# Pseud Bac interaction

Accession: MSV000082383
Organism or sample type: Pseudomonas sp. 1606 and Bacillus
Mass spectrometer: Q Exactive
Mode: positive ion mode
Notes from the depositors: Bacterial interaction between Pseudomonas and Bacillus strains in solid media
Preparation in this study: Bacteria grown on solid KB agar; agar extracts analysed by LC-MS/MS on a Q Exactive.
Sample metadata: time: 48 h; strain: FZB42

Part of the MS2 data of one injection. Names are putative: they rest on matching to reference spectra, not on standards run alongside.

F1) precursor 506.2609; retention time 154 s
86.0602:63[C4H8NO+] 86.0966:4 120.0808:12[C8H10N+] 132.1019:3 143.0816:22[C6H11N2O2+] 143.1180:2 171.0766:41[C7H11N2O3+] 177.1024:11[C10H13N2O+] 189.0874:3 189.1234:9[C8H17N2O3+] 284.1605:2 302.1708:100[C13H24N3O5+]
Annotation: C24H36N5O7+; most likely C24H35N5O7 as [M+H]+. No structure assigned.

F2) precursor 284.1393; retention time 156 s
130.0653:100[C9H8N+ indolylmethyl (quinolinium)] 132.0810:6[C9H10N+ from *Cc1c[nH]c2ccccc12] 159.0919:3[C10H11N2+ tryptophan immonium] 170.0602:12[C11H8NO+ (C5H10N2O lost)] 284.1393:23[C16H18N3O2+ (precursor)]
Annotation: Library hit: cyclo(L-Trp-L-Pro); C16H17N3O2; [M+H]+; O=C1NC(Cc2c[nH]c3ccccc23)C(=O)N2CCCC12.

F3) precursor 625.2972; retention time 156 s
86.0604:1[C4H8NO+] 195.0745:2[C7H12N2NaO3+] 262.1526:3[C12H21N3NaO2+] 296.1384:1 308.1580:3[C13H23N3NaO4+] 342.1428:1[C16H21N3NaO4+] 353.1584:7 381.1572:1 398.1788:2 399.1646:21[C18H24N4NaO5+] 421.2065:3[C18H30N4NaO6+] 466.2428:18 512.2482:18[C24H35N5NaO6+ (C5H7NO2 lost)] 625.2962:100[C29H42N6NaO8+ (precursor)]
Annotation: C29H42N6NaO8+; most likely C29H42N6O8 as [M+Na]+. No structure assigned.

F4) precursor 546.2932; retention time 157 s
86.0966:26[C5H12N+] 120.0809:48[C8H10N+] 127.0865:11[C6H11N2O+] 132.0657:34[C5H10NO3+] 155.0816:100[C7H11N2O2+] 217.1338:33[C13H17N2O+] 240.1708:21[C12H22N3O2+] 245.1285:28[C14H17N2O2+] 268.1656:48[C13H22N3O3+] 302.1495:60[C16H20N3O3+] 387.2398:71[C21H31N4O3+ (C6H9NO4 lost)] 399.2247:8[C18H31N4O6+ (C9H9NO lost)] 415.2342:42[C22H31N4O4+ (C5H9NO3 lost)] 546.2958:34[C27H40N5O7+ (precursor)]
Annotation: C27H40N5O7+; most likely C27H39N5O7 as [M+H]+. No structure assigned.

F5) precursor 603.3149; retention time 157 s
86.0966:18[C5H12N+] 120.0808:11[C8H10N+] 127.0866:9[C6H11N2O+] 132.0656:16[C5H10NO3+] 155.0816:100[C7H11N2O2+] 172.1082:21[C7H14N3O2+] 177.1024:10[C10H13N2O+] 240.1709:12[C12H22N3O2+] 245.1494:5[C11H21N2O4+] 268.1655:47[C13H22N3O3+] 359.1715:6 399.2241:30[C18H31N4O6+] 444.2606:19 472.2556:24[C24H34N5O5+ (C5H9NO3 lost)]
Annotation: C29H43N6O8+; most likely C29H42N6O8 as [M+H]+. No structure assigned.

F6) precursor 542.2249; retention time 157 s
86.0963:4 96.9271:2 120.0809:100[C8H10N+] 166.0868:15[C9H12NO2+] 171.1973:2 217.0972:2 235.1082:22[C12H15N2O3+] 262.1164:2 263.1022:7[C13H15N2O4+] 281.1138:44[C13H17N2O5+] 309.0278:2
Annotation: Composition C26H32N5O8+; not identified further.

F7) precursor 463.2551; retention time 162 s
86.0965:45[C5H12N+] 87.0554:5[C3H7N2O+] 116.0706:36[C5H10NO2+] 120.0808:13[C8H10N+] 144.0809:2 162.0916:5[C10H12NO+] 207.1129:100[C11H15N2O2+] 229.1548:17[C11H21N2O3+] 235.1078:66[C12H15N2O3+] 303.1696:4 348.1920:9[C18H26N3O4+ (C5H9NO2 lost)]
Annotation: C23H35N4O6+; most likely C23H34N4O6 as [M+H]+. No structure assigned. Likely class: Polypeptides.
Candidates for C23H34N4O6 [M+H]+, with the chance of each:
- CCC(C)C(NC(=O)C(Cc1ccccc1)NC(=O)C(N)CO)C(=O)N1CCCC1C(=O)O (in silico), p=0.07
- CC(C)CC(NC(=O)C(Cc1ccccc1)NC(=O)C(N)CO)C(=O)N1CCCC1C(=O)O (in silico), p=0.07
- other, p=0.86

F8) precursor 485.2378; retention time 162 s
128.0320:2[C3H7NNaO3+] 138.0527:1[C5H9NNaO2+] 198.0523:1[C10H9NNaO2+] 229.0945:4[C11H14N2NaO2+] 245.0896:3[C11H14N2NaO3+] 251.1369:2[C11H20N2NaO3+] 257.0897:6[C12H14N2NaO3+] 275.1001:20[C12H16N2NaO4+] 342.1790:4[C17H25N3NaO3+ (C6H9NO3 lost)] 358.1737:4[C17H25N3NaO4+ (C6H9NO2 lost)] 370.1747:2[C18H25N3NaO4+ (C5H9NO2 lost)] 388.1845:30[C18H27N3NaO5+ (C5H7NO lost)] 455.2263:4[C22H32N4NaO5+ (CH2O lost)] 485.2373:100[C23H34N4NaO6+ (precursor)]
Annotation: C23H34N4NaO6+; most likely C23H34N4O6 as [M+Na]+. No structure assigned.

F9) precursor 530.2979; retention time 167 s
86.0966:24[C5H12N+] 116.0708:32[C5H10NO2+] 120.0809:50[C8H10N+] 127.0867:11[C6H11N2O+] 155.0816:100[C7H11N2O2+] 217.1340:36[C13H17N2O+] 240.1710:24[C12H22N3O2+] 245.1287:36[C14H17N2O2+] 268.1658:51[C13H22N3O3+] 302.1497:77[C16H20N3O3+] 383.2287:11[C18H31N4O5+ (C9H9NO lost)] 387.2396:77[C21H31N4O3+ (C6H9NO3 lost)] 415.2341:60[C22H31N4O4+ (C5H9NO2 lost)] 530.2980:38[C27H40N5O6+ (precursor)]
Annotation: C27H40N5O6+; most likely C27H39N5O6 as [M+H]+. No structure assigned.
Candidates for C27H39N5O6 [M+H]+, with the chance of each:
- CCC(C)C(NC(=O)CNC(=O)C1CCCN1C(=O)C(N)Cc1ccccc1)C(=O)N1CCCC1C(=O)O (in silico), p=0.13
- CC(C)CC(NC(=O)CNC(=O)C1CCCN1C(=O)C(N)Cc1ccccc1)C(=O)N1CCCC1C(=O)O (in silico), p=0.06
- other, p=0.81

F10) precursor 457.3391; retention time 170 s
86.0966:100[C5H12N+] 132.1022:3 185.1649:24[C10H21N2O+] 199.1806:46[C11H23N2O+] 213.1600:15[C11H21N2O2+] 227.1757:33[C12H23N2O2+] 231.1705:22[C11H23N2O3+] 245.1860:13[C12H25N2O3+] 326.2433:5[C17H32N3O3+ (C6H13NO2 lost)]
Annotation: C23H45N4O5+; most likely C23H44N4O5 as [M+H]+. No structure assigned.

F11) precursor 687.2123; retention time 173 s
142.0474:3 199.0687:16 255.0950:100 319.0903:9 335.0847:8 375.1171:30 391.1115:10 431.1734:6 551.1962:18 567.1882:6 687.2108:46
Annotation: Unassigned.

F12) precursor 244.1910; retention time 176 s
95.0854:11[C7H11+ (C6H15NO3 lost)] 97.0648:2 112.1121:6[C7H14N+ (C6H12O3 lost)] 113.0961:65[C7H13O+ (C6H13NO2 lost)] 130.1227:100[C7H16NO+ (C6H10O2 lost)] 156.1020:12[C8H14NO2+ (C5H12O lost)] 184.1332:3 226.1803:36[C13H24NO2+ (H2O lost)] 244.1907:49[C13H26NO3+ (precursor)]
Annotation: C13H26NO3+; most likely C13H25NO3 as [M+H]+. No structure assigned.
Candidates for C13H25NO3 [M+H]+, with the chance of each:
- 6-hydroxy-N-(6-oxoheptyl)hexanamide, CC(=O)CCCCCNC(=O)CCCCCO, p=0.50
- other, p=0.50

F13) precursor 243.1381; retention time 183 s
129.0699:20[C10H9+ (C6H10O2 lost)] 141.0699:42[C11H9+ (C5H10O2 lost)] 143.0856:47[C11H11+ (C5H8O2 lost)] 155.0857:36[C12H11+ (C4H8O2 lost)] 165.0699:15[C13H9+ (C3H10O2 lost)] 169.1013:36[C13H13+ (C3H6O2 lost)] 179.0856:16[C14H11+ (C2H8O2 lost)] 181.1012:24[C14H13+ (C2H6O2 lost)] 183.1169:79[C14H15+ (C2H4O2 lost)] 197.0964:12[C14H13O+ (C2H6O lost)] 197.1324:21[C15H17+ (CH2O2 lost)] 207.1169:59[C16H15+ (2 H2O lost)] 225.1275:100[C16H17O+ (H2O lost)] 243.1378:32[C16H19O2+ (precursor)]
Annotation: Composition C16H19O2+; not identified further.

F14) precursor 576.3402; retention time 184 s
86.0965:22[C5H12N+] 116.0707:13[C5H10NO2+] 120.0808:100[C8H10N+] 183.1127:5[C9H15N2O2+] 201.1233:5[C9H17N2O3+] 207.1130:4[C11H15N2O2+] 229.1549:8[C11H21N2O3+] 233.1652:5[C14H21N2O+] 235.1076:5[C12H15N2O3+] 261.1580:3 330.1811:30[C18H24N3O3+] 348.1920:20[C18H26N3O4+] 433.2803:12[C23H37N4O4+ (C6H9NO3 lost)] 461.2766:7[C24H37N4O5+ (C5H9NO2 lost)]
Annotation: C29H46N5O7+; most likely C29H45N5O7 as [M+H]+. No structure assigned.
Candidates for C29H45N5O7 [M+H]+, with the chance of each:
- CCC(C)C(NC(=O)C(CC(C)C)NC(=O)C(CO)NC(=O)C(N)Cc1ccccc1)C(=O)N1CCCC1C(=O)O (in silico), p=0.06
- CCC(C)C(NC(=O)C(N)Cc1ccccc1)C(=O)NC(CO)C(=O)NC(C(=O)N1CCCC1C(=O)O)C(C)CC (in silico), p=0.04
- other, p=0.90

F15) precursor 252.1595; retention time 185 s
80.9480:6 91.0543:3[C7H7+ (C7H15NO3 lost)] 93.0701:5[C7H9+ (C7H13NO3 lost)] 114.0914:3[C6H12NO+ (C8H10O2 lost)] 121.0648:100[C8H9O+ (C6H13NO2 lost)] 138.0914:32[C8H12NO+ (C6H10O2 lost)] 164.0704:6[C9H10NO2+ (C5H12O lost)] 234.1485:7[C14H20NO2+ (H2O lost)] 252.1593:21[C14H22NO3+ (precursor)]
Annotation: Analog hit: 3-hydroxypentanoyl tyramine | CCC(O)CC(=O)NCCc1ccc(O)cc1 | [M+H]+ | delta +14.0157 | +CH2. (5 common, 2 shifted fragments) Ion C14H22NO3+, neutral C14H21NO3. Probably one more CH2 (methylated form or homolog); the site is not known.

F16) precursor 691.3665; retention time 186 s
86.0965:42[C5H12N+] 116.0706:33[C5H10NO2+] 120.0808:88[C8H10N+] 201.1233:100[C9H17N2O3+] 207.1129:38[C11H15N2O2+] 229.1185:50[C10H17N2O4+] 229.1537:21 235.1078:22[C12H15N2O3+] 298.1394:87[C13H20N3O5+] 316.1501:30[C13H22N3O6+] 445.2081:47 463.2184:30[C22H31N4O7+] 548.3078:11[C27H42N5O7+ (C6H9NO3 lost)] 576.3029:30[C28H42N5O8+ (C5H9NO2 lost)]
Annotation: C33H51N6O10+; most likely C33H50N6O10 as [M+H]+. No structure assigned.

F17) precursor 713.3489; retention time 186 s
188.0681:2[C9H11NNaO2+] 241.1167:2 342.1795:7[C17H25N3NaO3+] 370.1732:6 388.1845:14 455.2633:7 457.2071:5 483.2590:2 501.2719:10 570.2905:2 580.3155:2[C31H42N5O6+ (C2H8NNaO4 lost)] 598.3227:39 616.2963:4 713.3490:100[C33H50N6NaO10+ (precursor)]
Annotation: C33H50N6NaO10+; most likely C33H50N6O10 as [M+Na]+. No structure assigned.

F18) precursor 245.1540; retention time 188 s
79.0545:2 97.0651:3 131.0856:8[C10H11+ (C6H10O2 lost)] 143.0856:100[C11H11+ (C5H10O2 lost)] 145.1012:9[C11H13+ (C5H8O2 lost)] 181.1011:3 199.1482:2 209.1326:17[C16H17+ (2 H2O lost)] 227.1432:18[C16H19O+ (H2O lost)] 245.1536:22[C16H21O2+ (precursor)]
Annotation: Composition C16H21O2+; not identified further.

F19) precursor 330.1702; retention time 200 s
81.0701:6[C6H9+] 106.0499:18[C3H8NO3+] 126.0550:15[C6H8NO2+] 129.0699:10[C10H9+] 141.0701:21[C11H9+ (C8H15NO4 lost)] 155.0856:21[C12H11+ (C7H13NO4 lost)] 169.1012:19[C13H13+ (C6H11NO4 lost)] 172.0606:32[C7H10NO4+ (C12H14 lost)] 179.0856:5[C14H11+ (C5H13NO4 lost)] 181.1019:6[C14H13+ (C5H11NO4 lost)] 183.1171:9[C14H15+ (C5H9NO4 lost)] 197.1326:46[C15H17+ (C4H7NO4 lost)] 207.1167:22[C16H15+ (C3H9NO4 lost)] 225.1277:100[C16H17O+ (C3H7NO3 lost)]
Annotation: Composition C19H24NO4+; not identified further.

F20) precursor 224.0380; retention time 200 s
86.9899:3[C3H3OS+ (C7H7NO2 lost)] 90.9477:2 105.0008:4[C3H5O2S+ (C7H5NO lost)] 113.9637:12[C3NO2S+ (C7H10O lost)] 120.0444:73[C7H6NO+ (C3H4O2S lost)] 131.9741:3 141.9587:16[C4NO3S+ (C6H10 lost)] 155.9746:2 159.9694:15 177.9567:3 178.0322:44[C9H8NOS+ (CH2O2 lost)] 200.9724:2 224.0378:100[C10H10NO3S+ (precursor)]
Annotation: C10H9NO3S, seen as [M+H]+; assigned to Dihydroaeruginoic acid, O=C(O)C1CSC(c2ccccc2O)=N1.
Candidates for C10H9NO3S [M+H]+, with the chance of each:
- Dihydroaeruginoic acid, O=C(O)C1CSC(c2ccccc2O)=N1, p=0.93
- other, p=0.07

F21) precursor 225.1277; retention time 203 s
121.0481:11 129.0701:24[C10H9+ (C6H8O lost)] 141.0697:30[C11H9+ (C5H8O lost)] 155.0857:21[C12H11+ (C4H6O lost)] 160.9292:11 160.9874:8 169.1014:26[C13H13+ (C3H4O lost)] 179.0353:9 179.0858:8[C14H11+ (C2H6O lost)] 181.1012:15[C14H13+ (C2H4O lost)] 183.1171:13[C14H15+ (C2H2O lost)] 197.1323:11[C15H17+ (CO lost)] 207.1173:34[C16H15+ (H2O lost)] 225.1277:100[C16H17O+ (precursor)]
Annotation: Composition C16H17O+; not identified further. Co-elutes with F19, which gives this ion as a fragment: possibly formed in the source.

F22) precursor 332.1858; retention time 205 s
88.0394:13[C3H6NO2+] 106.0499:100[C3H8NO3+] 128.0620:3 143.0856:69[C11H11+ (C8H15NO4 lost)] 167.0856:2 171.0805:5[C12H11O+ (C7H15NO3 lost)] 199.1482:4 209.1326:12[C16H17+ (C3H9NO4 lost)] 227.1432:17[C16H19O+ (C3H7NO3 lost)] 314.1746:3 332.1857:4[C19H26NO4+ (precursor)]
Annotation: Composition C19H26NO4+; not identified further.

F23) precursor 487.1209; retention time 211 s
100.0216:17[C4H6NS+] 128.0528:27[C6H10NS+] 146.0272:51[C5H8NO2S+] 172.0428:73[C7H10NO2S+] 180.0482:3 190.0324:58[C10H8NOS+] 224.0196:3 279.0631:11[C13H15N2OS2+] 308.0797:13[C11H18NO7S+ (C9H9NOS lost)] 316.0854:3 325.0675:100[C14H17N2O3S2+ (C6H10O5 lost)] 334.0958:10[C13H20NO7S+ (C7H7NOS lost)] 469.1103:28[C20H25N2O7S2+ (H2O lost)] 487.1193:50[C20H27N2O8S2+ (precursor)]
Annotation: C20H27N2O8S2+; most likely C20H26N2O8S2 as [M+H]+. No structure assigned. Likely class: Carboxylic acids and derivatives.
Candidates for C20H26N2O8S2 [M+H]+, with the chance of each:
- CC1(C(=O)O)CSC(C2CSC(c3ccccc3OC3OC(CO)C(O)C(O)C3O)=N2)N1 (in silico), p=0.08
- CN1C(C(=O)O)CSC1C1CSC(c2ccccc2OC2OC(CO)C(O)C(O)C2O)=N1 (in silico), p=0.05
- CC1(C(=O)OC2OC(CO)C(O)C(O)C2O)CSC(C2CSC(c3ccccc3O)=N2)N1 (in silico), p=0.03
- other, p=0.84

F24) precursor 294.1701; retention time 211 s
129.0699:40[C10H9+ (C6H15NO4 lost)] 141.0700:49[C11H9+ (C5H15NO4 lost)] 143.0857:14[C11H11+ (C5H13NO4 lost)] 155.0856:48[C12H11+ (C4H13NO4 lost)] 167.0858:10[C13H11+ (C3H13NO4 lost)] 169.1015:27[C13H13+ (C3H11NO4 lost)] 171.1171:42[C13H15+ (C3H9NO4 lost)] 179.0857:44[C14H11+ (C2H13NO4 lost)] 181.1014:36[C14H13+ (C2H11NO4 lost)] 183.0807:43[C13H11O+ (C3H13NO3 lost)] 195.1171:28[C15H15+ (CH9NO4 lost)] 197.0962:100[C14H13O+ (C2H11NO3 lost)] 199.1118:76[C14H15O+ (C2H9NO3 lost)] 201.0911:23[C13H13O2+ (C3H11NO2 lost)]
Annotation: C16H24NO4+; most likely C16H20O4 as [M+NH4]+. No structure assigned.

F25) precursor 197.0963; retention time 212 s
141.0699:29[C11H9+ (C3H4O lost)] 155.0857:6[C12H11+ (C2H2O lost)] 167.0854:1 169.1014:7[C13H13+ (CO lost)] 178.0786:1 179.0857:28[C14H11+ (H2O lost)] 197.0962:100[C14H13O+ (precursor)]
Annotation: Composition C14H13O+; not identified further.

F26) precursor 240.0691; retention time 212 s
103.0214:9[C4H7OS+ (C7H7NO2 lost)] 120.0445:12[C7H6NO+ (C4H8O2S lost)] 178.0323:8[C9H8NOS+ (C2H6O2 lost)] 190.0323:100[C10H8NOS+ (CH6O2 lost)] 192.0479:2 208.0429:27[C10H10NO2S+ (CH4O lost)] 222.0586:16[C11H12NO2S+ (H2O lost)] 240.0691:19[C11H14NO3S+ (precursor)]
Annotation: C11H14NO3S+; most likely C11H13NO3S as [M+H]+. No structure assigned.
Candidates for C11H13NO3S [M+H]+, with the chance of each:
- COC(O)C1CSC(c2ccccc2O)=N1 (in silico), p=0.09
- COCC1(O)CSC(c2ccccc2O)=N1 (in silico), p=0.04
- COC1(CO)CSC(c2ccccc2O)=N1 (in silico), p=0.03
- COC1SC(c2ccccc2O)=NC1CO (in silico), p=0.03
- other, p=0.81

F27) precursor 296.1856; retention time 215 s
105.0699:14[C8H9+ (C8H17NO4 lost)] 113.0598:14[C6H9O2+ (C10H17NO2 lost)] 129.0698:24[C10H9+ (C6H17NO4 lost)] 133.0649:15[C9H9O+ (C7H17NO3 lost)] 133.1012:53[C10H13+ (C6H13NO4 lost)] 141.0699:28[C11H9+ (C5H17NO4 lost)] 155.0858:13[C12H11+ (C4H15NO4 lost)] 159.0807:18[C11H11O+ (C5H15NO3 lost)] 171.1169:46[C13H15+ (C3H11NO4 lost)] 181.1013:100[C14H13+ (C2H13NO4 lost)] 197.1325:50[C15H17+ (CH9NO4 lost)] 215.1434:23[C15H19O+ (CH7NO3 lost)] 217.1225:56[C14H17O2+ (C2H9NO2 lost)] 243.1382:25[C16H19O2+ (2 H2O + NH3 lost)]
Annotation: Composition C16H26NO4+; not identified further.

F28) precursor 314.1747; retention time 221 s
90.0549:15[C3H8NO2+] 120.0657:6[C4H10NO3+ (C15H14 lost)] 128.0706:9[C6H10NO2+ (C13H14O lost)] 129.0699:10[C10H9+ (C9H15NO3 lost)] 141.0700:21[C11H9+ (C8H15NO3 lost)] 155.0856:24[C12H11+ (C7H13NO3 lost)] 156.0655:31[C7H10NO3+ (C12H14 lost)] 169.1012:18[C13H13+ (C6H11NO3 lost)] 179.0859:6[C14H11+ (C5H13NO3 lost)] 181.1013:8[C14H13+ (C5H11NO3 lost)] 183.1167:9[C14H15+ (C5H9NO3 lost)] 197.1326:49[C15H17+ (C4H7NO3 lost)] 207.1169:25[C16H15+ (C3H9NO3 lost)] 225.1276:100[C16H17O+ (C3H7NO2 lost)]
Annotation: Best ion formula, uncertain: C19H24NO3+.

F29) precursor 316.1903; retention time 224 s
90.0550:100[C3H8NO2+] 128.0623:3 143.0855:98[C11H11+ (C8H15NO3 lost)] 145.1006:2 171.0806:6[C12H11O+ (C7H15NO2 lost)] 181.1012:5[C14H13+ (C5H13NO3 lost)] 183.1160:3 199.1480:7[C15H19+ (C4H7NO3 lost)] 209.1318:21[C16H17+ (C3H9NO3 lost)] 227.1432:38[C16H19O+ (C3H7NO2 lost)] 270.1850:2 316.1909:2[C19H26NO3+ (precursor)]
Annotation: Composition C19H26NO3+; not identified further.

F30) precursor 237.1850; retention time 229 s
85.1014:11[C6H13+ from *CCCCCC] 111.0442:25[C6H7O2+ (C9H18 lost)] 123.0440:3[C7H7O2+ (C8H18 lost)] 153.0911:87[C9H13O2+ from *c1c(O)cc(CCC)cc1O] 195.1378:12[C12H19O2+ (C3H6 lost)] 237.1850:100[C15H25O2+ (precursor)]
Annotation: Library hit: 2-n-hexyl-5-n-propylresorcinol; C15H24O2; [M+H]+; CCCCCCc1c(O)cc(CCC)cc1O.

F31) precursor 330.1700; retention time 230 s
90.9766:6 106.0502:12[C3H8NO3+] 129.0700:15[C10H9+] 141.0701:16[C11H9+ (C8H15NO4 lost)] 155.0854:27[C12H11+ (C7H13NO4 lost)] 169.1013:18[C13H13+ (C6H11NO4 lost)] 172.0605:19[C7H10NO4+ (C12H14 lost)] 181.1014:15[C14H13+ (C5H11NO4 lost)] 183.0804:29[C13H11O+ (C6H13NO3 lost)] 197.1331:26[C15H17+ (C4H7NO4 lost)] 199.1122:26[C14H15O+ (C5H9NO3 lost)] 207.1165:23[C16H15+ (C3H9NO4 lost)] 225.1278:100[C16H17O+ (C3H7NO3 lost)] 241.1221:12[C16H17O2+ (C3H7NO2 lost)]
Annotation: Composition C19H24NO4+; not identified further.

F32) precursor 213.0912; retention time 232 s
82.9451:3 84.9599:13 88.0757:13 125.9863:3 129.0480:2 145.0429:9 155.0852:3[C12H11+ (C2H2O2 lost)] 157.0649:18[C11H9O+ (C3H4O lost)] 167.0855:26[C13H11+ (CH2O2 lost)] 171.0809:2[C12H11O+ (C2H2O lost)] 185.0962:13[C13H13O+ (CO lost)] 195.0806:16[C14H11O+ (H2O lost)] 195.1317:2 213.0911:100[C14H13O2+ (precursor)]
Annotation: Composition C14H13O2+; not identified further.

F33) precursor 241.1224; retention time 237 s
141.0697:6[C11H9+ (C5H8O2 lost)] 153.0699:4 155.0855:3 165.0698:5[C13H9+ (C3H8O2 lost)] 166.0778:11[C13H10+•] 167.0856:2 179.0854:6[C14H11+ (C2H6O2 lost)] 180.0934:3 181.1012:100[C14H13+ (C2H4O2 lost)] 195.1168:14[C15H15+ (CH2O2 lost)] 223.1123:3 241.1222:7[C16H17O2+ (precursor)]
Annotation: Composition C16H17O2+; not identified further.
